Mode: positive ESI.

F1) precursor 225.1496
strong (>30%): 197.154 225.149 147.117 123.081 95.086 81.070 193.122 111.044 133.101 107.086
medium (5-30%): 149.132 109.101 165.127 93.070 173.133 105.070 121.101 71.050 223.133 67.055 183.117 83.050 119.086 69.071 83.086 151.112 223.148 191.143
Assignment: Composition C13H21O3+; not identified further. Estimated probability 1.00. Observed at 568 s.
Peak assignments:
67.055 C5H7+ (loss of C8H14O3)
69.071 C5H9+ (loss of C8H12O3)
71.050 C4H7O+ (loss of C9H14O2)
81.070 C6H9+ (loss of C7H12O3)
83.050 C5H7O+ (loss of C8H14O2)
83.086 C6H11+ (loss of C7H10O3)
93.070 C7H9+ (loss of C6H12O3)
95.086 C7H11+ (loss of C6H10O3)
105.070 C8H9+ (loss of C5H12O3)
107.086 C8H11+ (loss of C5H10O3)
109.101 C8H13+ (loss of C5H8O3)
111.044 C6H7O2+ (loss of C7H14O)
119.086 C9H11+ (loss of C4H10O3)
123.081 C8H11O+ (loss of C5H10O2)
133.101 C10H13+ (loss of C3H8O3)
147.117 C11H15+ (loss of C2H6O3)
149.132 C11H17+ (loss of C2H4O3)
151.112 C10H15O+ (loss of C3H6O2)
165.127 C11H17O+ (loss of C2H4O2)
193.122 C12H17O2+ (loss of CH4O)
197.154 C12H21O2+ (loss of CO)
225.149 C13H21O3+ (precursor)

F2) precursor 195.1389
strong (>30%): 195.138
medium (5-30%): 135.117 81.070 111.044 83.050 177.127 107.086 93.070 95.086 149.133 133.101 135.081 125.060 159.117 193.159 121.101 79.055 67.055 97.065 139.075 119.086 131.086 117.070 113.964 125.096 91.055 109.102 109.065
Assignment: Composition C12H19O2+; not identified further. Possibly formed in the source. Estimated probability 1.00. Observed at 567 s.
Peak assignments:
67.055 C5H7+ (loss of C7H12O2)
79.055 C6H7+ (loss of C6H12O2)
81.070 C6H9+ (loss of C6H10O2)
83.050 C5H7O+ (loss of C7H12O)
91.055 C7H7+ (loss of C5H12O2)
93.070 C7H9+ (loss of C5H10O2)
95.086 C7H11+ (loss of C5H8O2)
97.065 C6H9O+ (loss of C6H10O)
107.086 C8H11+ (loss of C4H8O2)
109.065 C7H9O+ (loss of C5H10O)
109.102 C8H13+ (loss of C4H6O2)
111.044 C6H7O2+ (loss of C6H12)
117.070 C9H9+ (loss of C3H10O2)
119.086 C9H11+ (loss of C3H8O2)
125.060 C7H9O2+ (loss of C5H10)
125.096 C8H13O+ (loss of C4H6O)
131.086 C10H11+ (loss of C2H8O2)
133.101 C10H13+ (loss of C2H6O2)
135.081 C9H11O+ (loss of C3H8O)
135.117 C10H15+ (loss of C2H4O2)
139.075 C8H11O2+ (loss of C4H8)
149.133 C11H17+ (loss of CH2O2)
159.117 C12H15+ (loss of 2 H2O)
177.127 C12H17O+ (loss of H2O)
195.138 C12H19O2+ (precursor)

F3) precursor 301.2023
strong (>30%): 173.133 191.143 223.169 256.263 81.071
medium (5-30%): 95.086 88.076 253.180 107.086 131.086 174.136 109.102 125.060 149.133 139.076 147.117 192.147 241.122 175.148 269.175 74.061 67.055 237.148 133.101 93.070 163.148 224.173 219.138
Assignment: Ion C16H29O5+, likely [M+H]+ of C16H28O5; structure open. Estimated probability 0.90. Observed at 567 s.
Peak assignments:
67.055 C5H7+
81.071 C6H9+
93.070 C7H9+
95.086 C7H11+
107.086 C8H11+ (loss of C8H18O5)
109.102 C8H13+ (loss of C8H16O5)
125.060 C7H9O2+ (loss of C9H20O3)
131.086 C10H11+ (loss of C6H18O5)
133.101 C10H13+ (loss of C6H16O5)
139.076 C8H11O2+ (loss of C8H18O3)
147.117 C11H15+ (loss of C5H14O5)
149.133 C11H17+ (loss of C5H12O5)
163.148 C12H19+ (loss of C4H10O5)
173.133 C13H17+ (loss of C3H12O5)
175.148 C13H19+ (loss of C3H10O5)
191.143 C13H19O+ (loss of C3H10O4)
219.138 C14H19O2+ (loss of C2H10O3)
223.169 C14H23O2+ (loss of C2H6O3)
237.148 C14H21O3+ (loss of C2H8O2)
253.180 C15H25O3+ (loss of CH4O2)
269.175 C15H25O4+ (loss of CH4O)

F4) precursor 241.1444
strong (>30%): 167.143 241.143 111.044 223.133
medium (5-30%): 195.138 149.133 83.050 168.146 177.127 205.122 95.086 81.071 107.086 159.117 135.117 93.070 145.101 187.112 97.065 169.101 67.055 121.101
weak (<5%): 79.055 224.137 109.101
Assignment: Composition C13H21O4+; not identified further. Possibly formed in the source. Estimated probability 0.97. Observed at 566 s.
Peak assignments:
67.055 C5H7+ (loss of C8H14O4)
79.055 C6H7+ (loss of C7H14O4)
81.071 C6H9+ (loss of C7H12O4)
83.050 C5H7O+ (loss of C8H14O3)
93.070 C7H9+ (loss of C6H12O4)
95.086 C7H11+ (loss of C6H10O4)
97.065 C6H9O+ (loss of C7H12O3)
107.086 C8H11+ (loss of C5H10O4)
109.101 C8H13+ (loss of C5H8O4)
111.044 C6H7O2+ (loss of C7H14O2)
135.117 C10H15+ (loss of C3H6O4)
145.101 C11H13+ (loss of C2H8O4)
149.133 C11H17+ (loss of C2H4O4)
159.117 C12H15+ (loss of CH6O4)
167.143 C11H19O+ (loss of C2H2O3)
169.101 C13H13+ (loss of H8O4)
177.127 C12H17O+ (loss of CH2O2 + H2O)
187.112 C13H15O+ (loss of 3 H2O)
195.138 C12H19O2+ (loss of CH2O2)
205.122 C13H17O2+ (loss of 2 H2O)
223.133 C13H19O3+ (loss of H2O)
241.143 C13H21O4+ (precursor)

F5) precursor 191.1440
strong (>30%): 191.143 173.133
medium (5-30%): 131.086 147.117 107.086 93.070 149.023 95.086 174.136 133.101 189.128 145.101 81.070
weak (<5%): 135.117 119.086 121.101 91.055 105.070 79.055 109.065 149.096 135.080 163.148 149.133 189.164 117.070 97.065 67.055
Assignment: Composition C13H19O+; not identified further. Estimated probability 1.00. Observed at 567 s.
Peak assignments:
67.055 C5H7+ (loss of C8H12O)
79.055 C6H7+ (loss of C7H12O)
81.070 C6H9+ (loss of C7H10O)
91.055 C7H7+ (loss of C6H12O)
93.070 C7H9+ (loss of C6H10O)
95.086 C7H11+ (loss of C6H8O)
97.065 C6H9O+ (loss of C7H10)
105.070 C8H9+ (loss of C5H10O)
107.086 C8H11+ (loss of C5H8O)
109.065 C7H9O+ (loss of C6H10)
117.070 C9H9+ (loss of C4H10O)
119.086 C9H11+ (loss of C4H8O)
131.086 C10H11+ (loss of C3H8O)
133.101 C10H13+ (loss of C3H6O)
135.080 C9H11O+ (loss of C4H8)
135.117 C10H15+ (loss of C3H4O)
145.101 C11H13+ (loss of C2H6O)
147.117 C11H15+ (loss of C2H4O)
149.096 C10H13O+ (loss of C3H6)
149.133 C11H17+ (loss of C2H2O)
163.148 C12H19+ (loss of CO)
173.133 C13H17+ (loss of H2O)
191.143 C13H19O+ (precursor)

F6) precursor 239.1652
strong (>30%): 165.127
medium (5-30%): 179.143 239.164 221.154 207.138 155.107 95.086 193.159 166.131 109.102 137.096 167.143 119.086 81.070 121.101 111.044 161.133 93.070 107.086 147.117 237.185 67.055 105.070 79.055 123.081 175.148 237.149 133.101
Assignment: Composition C14H23O3+; not identified further. Estimated probability 1.00. Observed at 569 s.
Peak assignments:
67.055 C5H7+ (loss of C9H16O3)
79.055 C6H7+ (loss of C8H16O3)
81.070 C6H9+ (loss of C8H14O3)
93.070 C7H9+ (loss of C7H14O3)
95.086 C7H11+ (loss of C7H12O3)
105.070 C8H9+ (loss of C6H14O3)
107.086 C8H11+ (loss of C6H12O3)
109.102 C8H13+ (loss of C6H10O3)
111.044 C6H7O2+ (loss of C8H16O)
119.086 C9H11+ (loss of C5H12O3)
123.081 C8H11O+ (loss of C6H12O2)
133.101 C10H13+ (loss of C4H10O3)
137.096 C9H13O+ (loss of C5H10O2)
147.117 C11H15+ (loss of C3H8O3)
155.107 C9H15O2+ (loss of C5H8O)
161.133 C12H17+ (loss of C2H6O3)
165.127 C11H17O+ (loss of C3H6O2)
167.143 C11H19O+ (loss of C3H4O2)
175.148 C13H19+ (loss of CH2O2 + H2O)
179.143 C12H19O+ (loss of C2H4O2)
193.159 C13H21O+ (loss of CH2O2)
207.138 C13H19O2+ (loss of CH4O)
221.154 C14H21O2+ (loss of H2O)
239.164 C14H23O3+ (precursor)

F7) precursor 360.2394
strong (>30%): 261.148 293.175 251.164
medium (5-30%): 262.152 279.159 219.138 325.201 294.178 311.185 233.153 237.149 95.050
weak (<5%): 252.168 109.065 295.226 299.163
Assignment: Ion C18H34NO6+, likely [M+NH4]+ of C18H30O6; structure open. Estimated probability 0.97. Observed at 566 s.
Peak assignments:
95.050 C6H7O+
109.065 C7H9O+
233.153 C15H21O2+ (loss of C3H13NO4)
251.164 C15H23O3+ (loss of C3H11NO3)
261.148 C16H21O3+ (loss of C2H13NO3)
279.159 C16H23O4+ (loss of C2H11NO2)
293.175 C17H25O4+ (loss of CH9NO2)
311.185 C17H27O5+ (loss of CH7NO)
325.201 C18H29O5+ (loss of H2O + NH3)

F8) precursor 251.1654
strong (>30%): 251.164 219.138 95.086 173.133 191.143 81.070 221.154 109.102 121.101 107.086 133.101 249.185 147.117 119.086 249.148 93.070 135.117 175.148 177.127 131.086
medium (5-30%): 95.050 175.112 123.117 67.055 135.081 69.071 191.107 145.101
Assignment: Composition C15H23O3+; not identified further. Estimated probability 1.00. Observed at 568 s.
Peak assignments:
67.055 C5H7+ (loss of C10H16O3)
69.071 C5H9+ (loss of C10H14O3)
81.070 C6H9+ (loss of C9H14O3)
93.070 C7H9+ (loss of C8H14O3)
95.050 C6H7O+ (loss of C9H16O2)
95.086 C7H11+ (loss of C8H12O3)
107.086 C8H11+ (loss of C7H12O3)
109.102 C8H13+ (loss of C7H10O3)
119.086 C9H11+ (loss of C6H12O3)
123.117 C9H15+ (loss of C6H8O3)
131.086 C10H11+ (loss of C5H12O3)
133.101 C10H13+ (loss of C5H10O3)
135.081 C9H11O+ (loss of C6H12O2)
135.117 C10H15+ (loss of C5H8O3)
145.101 C11H13+ (loss of C4H10O3)
147.117 C11H15+ (loss of C4H8O3)
173.133 C13H17+ (loss of C2H6O3)
175.112 C12H15O+ (loss of C3H8O2)
175.148 C13H19+ (loss of C2H4O3)
177.127 C12H17O+ (loss of C3H6O2)
191.107 C12H15O2+ (loss of C3H8O)
191.143 C13H19O+ (loss of C2H4O2)
219.138 C14H19O2+ (loss of CH4O)
221.154 C14H21O2+ (loss of CH2O)
251.164 C15H23O3+ (precursor)

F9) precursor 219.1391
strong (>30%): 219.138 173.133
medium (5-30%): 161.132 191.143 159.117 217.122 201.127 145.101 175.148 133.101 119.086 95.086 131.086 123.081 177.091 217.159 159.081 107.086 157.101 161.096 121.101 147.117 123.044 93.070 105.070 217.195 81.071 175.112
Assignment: Composition C14H19O2+; not identified further. Estimated probability 1.00. Possibly an in-source product of F8. Observed at 568 s.
Peak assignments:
81.071 C6H9+ (loss of C8H10O2)
93.070 C7H9+ (loss of C7H10O2)
95.086 C7H11+ (loss of C7H8O2)
105.070 C8H9+ (loss of C6H10O2)
107.086 C8H11+ (loss of C6H8O2)
119.086 C9H11+ (loss of C5H8O2)
123.044 C7H7O2+ (loss of C7H12)
123.081 C8H11O+ (loss of C6H8O)
131.086 C10H11+ (loss of C4H8O2)
133.101 C10H13+ (loss of C4H6O2)
145.101 C11H13+ (loss of C3H6O2)
147.117 C11H15+ (loss of C3H4O2)
157.101 C12H13+ (loss of C2H6O2)
159.081 C11H11O+ (loss of C3H8O)
159.117 C12H15+ (loss of C2H4O2)
161.096 C11H13O+ (loss of C3H6O)
161.132 C12H17+ (loss of C2H2O2)
173.133 C13H17+ (loss of CH2O2)
175.112 C12H15O+ (loss of C2H4O)
175.148 C13H19+ (loss of CO2)
177.091 C11H13O2+ (loss of C3H6)
191.143 C13H19O+ (loss of CO)
201.127 C14H17O+ (loss of H2O)
219.138 C14H19O2+ (precursor)

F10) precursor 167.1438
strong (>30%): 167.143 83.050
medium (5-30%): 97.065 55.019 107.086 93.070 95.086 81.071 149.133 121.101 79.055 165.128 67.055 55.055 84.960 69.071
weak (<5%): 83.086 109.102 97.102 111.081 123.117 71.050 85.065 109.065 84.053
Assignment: Composition C11H19O+; not identified further. Estimated probability 1.00. Possibly an in-source product of F4. Observed at 566 s.
Peak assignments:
55.019 C3H3O+ (loss of C8H16)
55.055 C4H7+ (loss of C7H12O)
67.055 C5H7+ (loss of C6H12O)
69.071 C5H9+ (loss of C6H10O)
71.050 C4H7O+ (loss of C7H12)
79.055 C6H7+ (loss of C5H12O)
81.071 C6H9+ (loss of C5H10O)
83.050 C5H7O+ (loss of C6H12)
83.086 C6H11+ (loss of C5H8O)
85.065 C5H9O+ (loss of C6H10)
93.070 C7H9+ (loss of C4H10O)
95.086 C7H11+ (loss of C4H8O)
97.065 C6H9O+ (loss of C5H10)
97.102 C7H13+ (loss of C4H6O)
107.086 C8H11+ (loss of C3H8O)
109.065 C7H9O+ (loss of C4H10)
109.102 C8H13+ (loss of C3H6O)
111.081 C7H11O+ (loss of C4H8)
123.117 C9H15+ (loss of C2H4O)
149.133 C11H17+ (loss of H2O)
167.143 C11H19O+ (precursor)

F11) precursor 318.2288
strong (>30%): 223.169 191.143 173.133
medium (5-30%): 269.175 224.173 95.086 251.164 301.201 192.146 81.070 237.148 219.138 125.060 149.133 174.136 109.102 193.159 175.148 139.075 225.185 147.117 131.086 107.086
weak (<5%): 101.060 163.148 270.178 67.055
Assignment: Composition C16H32NO5+; not identified further. Estimated probability 1.00. Observed at 566 s.
Peak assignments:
67.055 C5H7+
81.070 C6H9+
95.086 C7H11+
101.060 C5H9O2+
107.086 C8H11+
109.102 C8H13+
125.060 C7H9O2+ (loss of C9H23NO3)
131.086 C10H11+ (loss of C6H21NO5)
139.075 C8H11O2+ (loss of C8H21NO3)
147.117 C11H15+ (loss of C5H17NO5)
149.133 C11H17+ (loss of C5H15NO5)
163.148 C12H19+ (loss of C4H13NO5)
173.133 C13H17+ (loss of C3H15NO5)
175.148 C13H19+ (loss of C3H13NO5)
191.143 C13H19O+ (loss of C3H13NO4)
193.159 C13H21O+ (loss of C3H11NO4)
219.138 C14H19O2+ (loss of C2H13NO3)
223.169 C14H23O2+ (loss of C2H9NO3)
225.185 C14H25O2+ (loss of C2H7NO3)
237.148 C14H21O3+ (loss of C2H11NO2)
251.164 C15H23O3+ (loss of CH9NO2)
269.175 C15H25O4+ (loss of CH7NO)
301.201 C16H29O5+ (loss of NH3)

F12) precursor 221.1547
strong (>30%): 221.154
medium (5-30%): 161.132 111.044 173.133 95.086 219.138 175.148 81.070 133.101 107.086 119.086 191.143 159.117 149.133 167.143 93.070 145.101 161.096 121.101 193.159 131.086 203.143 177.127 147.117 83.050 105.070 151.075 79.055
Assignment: Composition C14H21O2+; not identified further. Estimated probability 1.00. Observed at 567 s.
Peak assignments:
79.055 C6H7+ (loss of C8H14O2)
81.070 C6H9+ (loss of C8H12O2)
83.050 C5H7O+ (loss of C9H14O)
93.070 C7H9+ (loss of C7H12O2)
95.086 C7H11+ (loss of C7H10O2)
105.070 C8H9+ (loss of C6H12O2)
107.086 C8H11+ (loss of C6H10O2)
111.044 C6H7O2+ (loss of C8H14)
119.086 C9H11+ (loss of C5H10O2)
131.086 C10H11+ (loss of C4H10O2)
133.101 C10H13+ (loss of C4H8O2)
145.101 C11H13+ (loss of C3H8O2)
147.117 C11H15+ (loss of C3H6O2)
149.133 C11H17+ (loss of C3H4O2)
151.075 C9H11O2+ (loss of C5H10)
159.117 C12H15+ (loss of C2H6O2)
161.096 C11H13O+ (loss of C3H8O)
161.132 C12H17+ (loss of C2H4O2)
167.143 C11H19O+ (loss of C3H2O)
173.133 C13H17+ (loss of CH4O2)
175.148 C13H19+ (loss of CH2O2)
177.127 C12H17O+ (loss of C2H4O)
191.143 C13H19O+ (loss of CH2O)
193.159 C13H21O+ (loss of CO)
203.143 C14H19O+ (loss of H2O)
221.154 C14H21O2+ (precursor)

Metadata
Listed for the study as a whole: Synechococcus, environmental samples
Acquired on: Q Exactive HF-X
Preparation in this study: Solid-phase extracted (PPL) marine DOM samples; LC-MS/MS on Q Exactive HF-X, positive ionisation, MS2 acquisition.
Study design: Interlaboratory comparison of LC-MS analysis of marine dissolved organic matter and algal extracts. Runs are replicate injections of DOM samples and blanks from one lab in positive mode.
This injection: method: positive mode, MS2, Q Exactive HF-X
Study: DOM Interlab-LCMS 2021 - lab 18
MassIVE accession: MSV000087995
